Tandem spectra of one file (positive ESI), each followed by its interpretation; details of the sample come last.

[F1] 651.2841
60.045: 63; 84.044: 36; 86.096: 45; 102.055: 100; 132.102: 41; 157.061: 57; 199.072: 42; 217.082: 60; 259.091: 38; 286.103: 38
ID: Ion C25H43N6O14+, likely [M+H]+ of C25H42N6O14; structure open. Estimated probability 0.91. Retention time: 86 s.
Annotated peaks: 286.103 = C11H16N3O6+; 217.082 = C8H13N2O5+; 157.061 = C6H9N2O3+; 132.102 = C6H14NO2+; 102.055 = C4H8NO2+; 86.096 = C5H12N+; 84.044 = C4H6NO+; 60.045 = C2H6NO+

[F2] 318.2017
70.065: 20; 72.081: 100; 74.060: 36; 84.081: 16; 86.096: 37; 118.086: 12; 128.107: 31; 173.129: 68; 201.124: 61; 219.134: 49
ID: Ion C14H28N3O5+, likely [M+H]+ of C14H27N3O5; structure open. Estimated probability 0.99. Retention time: 81 s.
Annotated peaks: 219.134 = C9H19N2O4+ (loss of C5H9NO); 201.124 = C9H17N2O3+; 173.129 = C8H17N2O2+; 128.107 = C7H14NO+; 118.086 = C5H12NO2+; 86.096 = C5H12N+; 84.081 = C5H10N+; 74.060 = C3H8NO+; 72.081 = C4H10N+; 70.065 = C4H8N+
Structure candidates for C14H27N3O5 [M+H]+, most likely first: Val-Thr-Val, CC(C)C(N)C(=O)NC(C(=O)NC(C(=O)O)C(C)C)C(C)O (49%); not listed (51%)

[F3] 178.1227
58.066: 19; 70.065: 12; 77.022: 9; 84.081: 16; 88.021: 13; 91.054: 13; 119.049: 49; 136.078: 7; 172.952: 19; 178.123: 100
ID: The ion is C11H16NO+. Estimated probability 0.99. Retention time: 71 s.
Annotated peaks: 178.123 = C11H16NO+ precursor; 119.049 = C8H7O+ (loss of C3H9N); 91.054 = C7H7+ (loss of C4H9NO); 84.081 = C5H10N+ (loss of C6H6O); 70.065 = C4H8N+; 58.066 = C3H8N+
Structure candidates for C11H16NO [M]+, most likely first: (2-formylphenyl)methyl-trimethylazanium, C[N+](C)(C)Cc1ccccc1C=O (28%); (3-formylphenyl)methyl-trimethylazanium, C[N+](C)(C)Cc1cccc(C=O)c1 (22%); trimethyl(phenacyl)azanium, C[N+](C)(C)CC(=O)c1ccccc1 (10%); not listed (40%)

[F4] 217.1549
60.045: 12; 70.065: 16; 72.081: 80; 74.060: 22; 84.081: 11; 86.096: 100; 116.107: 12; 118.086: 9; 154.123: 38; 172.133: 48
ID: Ion C10H21N2O3+, likely [M+H]+ of C10H20N2O3; structure open. Estimated probability 0.96. Retention time: 77 s.
Annotated peaks: 172.133 = C9H18NO2+ (loss of CH3NO); 154.123 = C9H16NO+ (loss of CH5NO2); 118.086 = C5H12NO2+ (loss of C5H9NO); 116.107 = C6H14NO+; 86.096 = C5H12N+; 84.081 = C5H10N+; 74.060 = C3H8NO+; 72.081 = C4H10N+; 70.065 = C4H8N+; 60.045 = C2H6NO+

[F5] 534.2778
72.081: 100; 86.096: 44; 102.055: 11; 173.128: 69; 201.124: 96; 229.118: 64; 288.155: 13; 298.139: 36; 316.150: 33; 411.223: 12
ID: Ion C22H40N5O10+, likely [M+H]+ of C22H39N5O10; structure open. Estimated probability 0.99. Retention time: 74 s.
Annotated peaks: 316.150 = C13H22N3O6+; 298.139 = C13H20N3O5+; 288.155 = C12H22N3O5+; 229.118 = C10H17N2O4+; 201.124 = C9H17N2O3+; 173.128 = C8H17N2O2+; 102.055 = C4H8NO2+; 86.096 = C5H12N+; 72.081 = C4H10N+
Structure candidates for C22H39N5O10 [M+H]+, most likely first: CC(C)CC(NC(=O)C(CO)NC(=O)C(CCC(=O)O)NC(=O)C(N)C(C)C)C(=O)NC(CO)C(=O)O (in silico) (6%); CCC(C)C(NC(=O)C(CO)NC(=O)C(CCC(=O)O)NC(=O)C(N)C(C)C)C(=O)NC(CO)C(=O)O (in silico) (4%); not listed (90%)

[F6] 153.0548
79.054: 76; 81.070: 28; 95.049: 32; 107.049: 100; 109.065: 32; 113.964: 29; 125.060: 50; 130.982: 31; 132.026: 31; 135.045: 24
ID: The ion is C8H9O3+. Estimated probability 1.00. Retention time: 70 s.
Annotated peaks: 135.045 = C8H7O2+ (loss of H2O); 125.060 = C7H9O2+ (loss of CO); 109.065 = C7H9O+ (loss of CO2); 107.049 = C7H7O+ (loss of CH2O2); 95.049 = C6H7O+ (loss of C2H2O2); 81.070 = C6H9+ (loss of C2O3); 79.054 = C6H7+ (loss of C2H2O3)

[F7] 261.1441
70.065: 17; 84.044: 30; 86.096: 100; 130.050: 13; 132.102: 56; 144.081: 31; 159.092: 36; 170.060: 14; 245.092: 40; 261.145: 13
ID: The ion is C11H21N2O5+. Estimated probability 1.00. Retention time: 75 s.
Annotated peaks: 261.145 = C11H21N2O5+ precursor; 159.092 = C10H11N2+; 144.081 = C10H10N+; 132.102 = C6H14NO2+; 130.050 = C5H8NO3+; 86.096 = C5H12N+; 84.044 = C4H6NO+; 70.065 = C4H8N+

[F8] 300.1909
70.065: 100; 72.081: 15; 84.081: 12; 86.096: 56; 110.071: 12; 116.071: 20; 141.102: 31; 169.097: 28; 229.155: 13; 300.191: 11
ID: Ion C14H26N3O4+, likely [M+H]+ of C14H25N3O4; structure open. Estimated probability 0.97. Retention time: 87 s.
Annotated peaks: 300.191 = C14H26N3O4+ precursor; 229.155 = C11H21N2O3+ (loss of C3H5NO); 169.097 = C8H13N2O2+; 141.102 = C7H13N2O+; 116.071 = C5H10NO2+; 110.071 = C5H8N3+; 86.096 = C5H12N+; 84.081 = C5H10N+; 72.081 = C4H10N+; 70.065 = C4H8N+
Structure candidates for C14H25N3O4 [M+H]+, most likely first: Ala-Ile-Pro, CCC(C)C(NC(=O)C(C)N)C(=O)N1CCCC1C(=O)O (18%); Ile-Ala-Pro, CCC(C)C(N)C(=O)NC(C)C(=O)N1CCCC1C(=O)O (7%); Leu-Ala-Pro, CC(C)CC(N)C(=O)NC(C)C(=O)N1CCCC1C(=O)O (6%); not listed (69%)

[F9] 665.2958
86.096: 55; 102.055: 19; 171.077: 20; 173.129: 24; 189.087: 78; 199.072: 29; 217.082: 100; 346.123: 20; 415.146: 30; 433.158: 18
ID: Ion C26H45N6O14+, likely [M+H]+ of C26H44N6O14; structure open. Likely class: Polypeptides. Estimated probability 0.95. Retention time: 69 s.
Annotated peaks: 173.129 = C8H17N2O2+; 171.077 = C7H11N2O3+; 102.055 = C4H8NO2+; 86.096 = C5H12N+

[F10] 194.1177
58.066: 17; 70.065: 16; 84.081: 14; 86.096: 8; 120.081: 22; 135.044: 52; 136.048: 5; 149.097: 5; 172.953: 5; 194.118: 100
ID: The ion is C11H16NO2+. Estimated probability 0.99. Retention time: 89 s.
Annotated peaks: 194.118 = C11H16NO2+ precursor; 149.097 = C10H13O+ (loss of CH3NO); 135.044 = C8H7O2+ (loss of C3H9N); 120.081 = C8H10N+ (loss of C3H6O2); 86.096 = C5H12N+; 84.081 = C5H10N+; 70.065 = C4H8N+; 58.066 = C3H8N+

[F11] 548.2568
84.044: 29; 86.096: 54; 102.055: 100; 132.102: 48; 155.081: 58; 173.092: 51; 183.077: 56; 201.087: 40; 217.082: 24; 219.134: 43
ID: Ion C22H38N5O11+, likely [M+H]+ of C22H37N5O11; structure open. Estimated probability 0.99. Retention time: 83 s.
Annotated peaks: 219.134 = C9H19N2O4+; 217.082 = C8H13N2O5+; 201.087 = C8H13N2O4+; 183.077 = C8H11N2O3+; 173.092 = C7H13N2O3+; 155.081 = C7H11N2O2+; 132.102 = C6H14NO2+; 102.055 = C4H8NO2+; 86.096 = C5H12N+; 84.044 = C4H6NO+
Structure candidates for C22H37N5O11 [M+H]+, most likely first: CC(C)CC(NC(=O)C(CO)NC(=O)C(CCC(=O)O)NC(=O)C(C)NC(=O)C(N)CCC(=O)O)C(=O)O (in silico) (15%); not listed (85%)

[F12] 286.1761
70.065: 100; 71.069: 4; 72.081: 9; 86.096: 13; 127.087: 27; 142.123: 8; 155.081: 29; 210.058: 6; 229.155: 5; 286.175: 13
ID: Ion C13H24N3O4+, likely [M+H]+ of C13H23N3O4; structure open. Estimated probability 0.98. Retention time: 82 s.
Annotated peaks: 286.175 = C13H24N3O4+ precursor; 229.155 = C11H21N2O3+ (loss of C2H3NO); 155.081 = C7H11N2O2+; 142.123 = C8H16NO+; 127.087 = C6H11N2O+; 86.096 = C5H12N+; 72.081 = C4H10N+; 70.065 = C4H8N+
Structure candidates for C13H23N3O4 [M+H]+, most likely first: Gly-Pro-Ile, CCC(C)C(NC(=O)C1CCCN1C(=O)CN)C(=O)O (16%); Gly-Pro-Leu, CC(C)CC(NC(=O)C1CCCN1C(=O)CN)C(=O)O (10%); not listed (74%)

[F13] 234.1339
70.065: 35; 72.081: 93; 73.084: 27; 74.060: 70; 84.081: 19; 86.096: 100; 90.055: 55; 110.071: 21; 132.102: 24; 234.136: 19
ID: Ion C10H20NO5+, likely [M+H]+ of C10H19NO5; structure open. Estimated probability 0.98. Retention time: 74 s.
Annotated peaks: 234.136 = C10H20NO5+ precursor; 132.102 = C6H14NO2+; 90.055 = C3H8NO2+; 86.096 = C5H12N+; 84.081 = C5H10N+; 74.060 = C3H8NO+; 72.081 = C4H10N+; 70.065 = C4H8N+

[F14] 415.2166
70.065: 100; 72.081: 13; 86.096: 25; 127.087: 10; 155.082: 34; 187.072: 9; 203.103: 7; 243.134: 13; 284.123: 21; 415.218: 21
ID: Ion C18H31N4O7+, likely [M+H]+ of C18H30N4O7; structure open. Estimated probability 0.99. Retention time: 78 s.
Annotated peaks: 415.218 = C18H31N4O7+ precursor; 284.123 = C12H18N3O5+; 243.134 = C11H19N2O4+; 203.103 = C8H15N2O4+; 187.072 = C7H11N2O4+; 155.082 = C7H11N2O2+; 127.087 = C6H11N2O+; 86.096 = C5H12N+; 72.081 = C4H10N+; 70.065 = C4H8N+
Structure candidates for C18H30N4O7 [M+H]+, most likely first: CCC(C)C(NC(=O)C(CCC(=O)O)NC(=O)CNC(=O)C1CCCN1)C(=O)O (in silico) (10%); CC(C)CC(NC(=O)C(CCC(=O)O)NC(=O)CNC(=O)C1CCCN1)C(=O)O (in silico) (9%); not listed (81%)

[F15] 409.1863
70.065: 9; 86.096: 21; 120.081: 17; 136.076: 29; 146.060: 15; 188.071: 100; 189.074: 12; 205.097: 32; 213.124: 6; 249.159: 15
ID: The ion is C22H25N4O4+. Estimated probability 0.98. Retention time: 68 s.
Annotated peaks: 249.159 = C14H21N2O2+; 213.124 = C10H17N2O3+; 205.097 = C11H13N2O2+; 188.071 = C11H10NO2+; 146.060 = C9H8NO+; 136.076 = C8H10NO+; 120.081 = C8H10N+; 86.096 = C5H12N+; 70.065 = C4H8N+
Structure candidates, most likely first: Tryptophan, NC(Cc1c[nH]c2ccccc12)C(=O)O as [2M+H]+ (30%); NCC(=O)NC(Cc1ccccc1)C(=O)NC(Cc1c[nH]c2ccccc12)C(=O)O as [M+H]+ (8%); not listed (62%)

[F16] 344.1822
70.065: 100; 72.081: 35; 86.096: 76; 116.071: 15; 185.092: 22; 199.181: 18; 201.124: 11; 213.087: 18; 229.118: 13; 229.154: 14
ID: Ion C15H26N3O6+, likely [M+H]+ of C15H25N3O6; structure open. Estimated probability 0.99. Retention time: 90 s.
Annotated peaks: 229.154 = C11H21N2O3+; 229.118 = C10H17N2O4+; 213.087 = C9H13N2O4+; 201.124 = C9H17N2O3+; 199.181 = C11H23N2O+; 185.092 = C8H13N2O3+; 116.071 = C5H10NO2+; 86.096 = C5H12N+; 72.081 = C4H10N+; 70.065 = C4H8N+

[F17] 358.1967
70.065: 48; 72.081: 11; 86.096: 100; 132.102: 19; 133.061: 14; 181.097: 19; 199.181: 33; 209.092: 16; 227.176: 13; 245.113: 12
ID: Ion C16H28N3O6+, likely [M+H]+ of C16H27N3O6; structure open. Estimated probability 0.99. Retention time: 68 s.
Annotated peaks: 245.113 = C10H17N2O5+; 227.176 = C12H23N2O2+; 209.092 = C10H13N2O3+; 199.181 = C11H23N2O+; 181.097 = C9H13N2O2+; 133.061 = C4H9N2O3+; 132.102 = C6H14NO2+; 86.096 = C5H12N+; 72.081 = C4H10N+; 70.065 = C4H8N+
Structure candidates for C16H27N3O6 [M+H]+, most likely first: Pro-Glu-Ile, CCC(C)C(NC(=O)C(CCC(=O)O)NC(=O)C1CCCN1)C(=O)O (12%); Glu-Ile-Pro, CCC(C)C(NC(=O)C(N)CCC(=O)O)C(=O)N1CCCC1C(=O)O (3%); not listed (85%)

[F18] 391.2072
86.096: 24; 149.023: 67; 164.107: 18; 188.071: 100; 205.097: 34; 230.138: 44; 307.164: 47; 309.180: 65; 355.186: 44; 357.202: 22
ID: Ion C17H31N2O8+, likely [M+H]+ of C17H30N2O8; structure open. Estimated probability 0.93. Retention time: 69 s.
Annotated peaks: 355.186 = C17H27N2O6+ (loss of 2 H2O); 309.180 = C16H25N2O4+ (loss of CH6O4); 307.164 = C16H23N2O4+ (loss of CH8O4); 230.138 = C11H20NO4+; 205.097 = C11H13N2O2+; 188.071 = C11H10NO2+; 164.107 = C10H14NO+; 149.023 = C8H5O3+; 86.096 = C5H12N+

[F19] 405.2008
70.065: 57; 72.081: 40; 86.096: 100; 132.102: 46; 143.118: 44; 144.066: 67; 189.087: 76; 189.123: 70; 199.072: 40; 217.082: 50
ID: Ion C16H29N4O8+, likely [M+H]+ of C16H28N4O8; structure open. Estimated probability 0.98. Retention time: 73 s.
Annotated peaks: 217.082 = C8H13N2O5+; 199.072 = C8H11N2O4+; 189.123 = C8H17N2O3+; 189.087 = C7H13N2O4+; 144.066 = C6H10NO3+; 143.118 = C7H15N2O+; 132.102 = C6H14NO2+; 86.096 = C5H12N+; 72.081 = C4H10N+; 70.065 = C4H8N+

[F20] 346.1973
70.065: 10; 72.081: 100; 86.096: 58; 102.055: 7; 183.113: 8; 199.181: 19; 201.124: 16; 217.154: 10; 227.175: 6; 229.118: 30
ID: Ion C15H28N3O6+, likely [M+H]+ of C15H27N3O6; structure open. Estimated probability 1.00. Retention time: 80 s.
Annotated peaks: 229.118 = C10H17N2O4+; 227.175 = C12H23N2O2+; 217.154 = C10H21N2O3+; 201.124 = C9H17N2O3+; 199.181 = C11H23N2O+; 183.113 = C9H15N2O2+; 102.055 = C4H8NO2+; 86.096 = C5H12N+; 72.081 = C4H10N+; 70.065 = C4H8N+

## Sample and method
Organism or sample type: Mus musculus
MS platform: Q-Exactive
Preparation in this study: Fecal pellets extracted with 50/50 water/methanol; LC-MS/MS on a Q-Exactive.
Sample metadata: material: feces; extract: 50/50 water/methanol; genotype: LDLR knockout; time: collection 11; latitude and longitude as deposited: 32.84 N, 117.26 W; dose: 6 weeks; medium: high-fat diet; cage: 7; treatment: room air control; setting: On counter
Study: Mouse Fecal Metabolites
Keywords: Mouse, Fecal, Feces
Accession: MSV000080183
